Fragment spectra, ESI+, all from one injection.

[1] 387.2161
{"peaks": [[67.054, 298, "C5H7+"], [81.070, 300, "C6H9+"], [85.065, 279, "C5H9O+"], [93.070, 272, "C7H9+"], [107.049, 614, "C7H7O+"], [113.060, 351, "C6H9O2+"], [115.039, 418, "C5H7O3+"], [117.070, 327, "C9H9+"], [119.086, 334, "C9H11+"], [121.064, 293, "C8H9O+"], [131.085, 371, "C10H11+"], [133.065, 538, "C9H9O+"], [135.044, 579, "C8H7O2+"], [149.060, 293, "C9H9O2+"], [151.076, 438, "C9H11O2+"], [201.091, 289, "C13H13O2+"], [369.206, 369, "C23H29O4+ loss of H2O"], [387.219, 1000, "C23H31O5+ (precursor)"]]}
Interpretation: The ion is C23H31O5+. Confidence 0.99. RT 4.8 min.

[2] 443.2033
{"peaks": [[67.030, 15], [89.004, 12], [89.063, 14], [205.084, 71, "C10H14NaO3+"], [254.107, 15], [261.109, 84, "C13H18NaO4+"], [303.120, 20, "C15H20NaO5+"], [341.173, 102, "C19H26NaO4+"], [343.151, 21, "C18H24NaO5+"], [425.194, 61, "C23H30NaO6+ loss of H2O"], [443.204, 1000, "C23H32NaO7+ (precursor)"]]}
Interpretation: Likely formula C23H32O7 ([M+Na]+, ion C23H32NaO7+). Confidence 0.92. RT 4.9 min.

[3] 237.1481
{"peaks": [[81.070, 210, "C6H9+"], [95.049, 808, "C6H7O+"], [95.085, 86, "C7H11+"], [119.086, 92, "C9H11+"], [121.101, 73, "C9H13+"], [131.086, 75, "C10H11+"], [135.117, 162, "C10H15+"], [145.101, 440, "C11H13+ loss of C3H8O3"], [147.081, 300, "C10H11O+ loss of C4H10O2"], [159.080, 84, "C11H11O+ loss of C3H10O2"], [159.117, 207, "C12H15+ loss of C2H6O3"], [163.112, 1000, "C11H15O+ loss of C3H6O2"], [177.128, 167, "C12H17O+ loss of C2H4O2"], [179.106, 81, "C11H15O2+ loss of C3H6O"], [187.111, 229, "C13H15O+ loss of CH6O2"], [205.086, 100], [205.122, 246, "C13H17O2+ loss of CH4O"], [237.148, 104, "C14H21O3+ (precursor)"]]}
Interpretation: The ion is C14H21O3+. Confidence 1.00. RT 5.3 min.

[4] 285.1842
{"peaks": [[117.070, 104, "C9H9+"], [129.070, 939, "C10H9+"], [131.085, 351, "C10H11+"], [141.070, 217, "C11H9+"], [143.085, 193, "C11H11+"], [145.101, 506, "C11H13+"], [155.085, 206, "C12H11+"], [157.101, 480, "C12H13+"], [169.101, 303, "C13H13+"], [171.117, 275, "C13H15+"], [173.096, 235, "C12H13O+"], [183.116, 408, "C14H15+"], [197.133, 335, "C15H17+ loss of C4H8O2"], [201.127, 451, "C14H17O+ loss of C5H8O"], [241.195, 163, "C18H25+ loss of CO2"], [267.174, 100, "C19H23O+ loss of H2O"], [267.210, 424], [285.184, 1000, "C19H25O2+ (precursor)"]]}
Interpretation: The ion is C19H25O2+. Confidence 1.00. RT 6.0 min.

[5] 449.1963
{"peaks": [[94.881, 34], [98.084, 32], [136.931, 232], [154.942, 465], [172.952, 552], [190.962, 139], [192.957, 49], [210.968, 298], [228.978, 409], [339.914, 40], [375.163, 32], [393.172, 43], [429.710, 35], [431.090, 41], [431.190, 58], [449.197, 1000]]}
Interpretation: No annotation. RT 6.2 min.

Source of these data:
Organism or sample type: Mus musculus
Mass spectrometer: Q Exactive
Preparation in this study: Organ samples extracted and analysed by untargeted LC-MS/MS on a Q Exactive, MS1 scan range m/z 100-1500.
Sex: female
Material: brain
Study: ABX 3D Mouse Plates 22-28
Tags: 3DMouse
Repository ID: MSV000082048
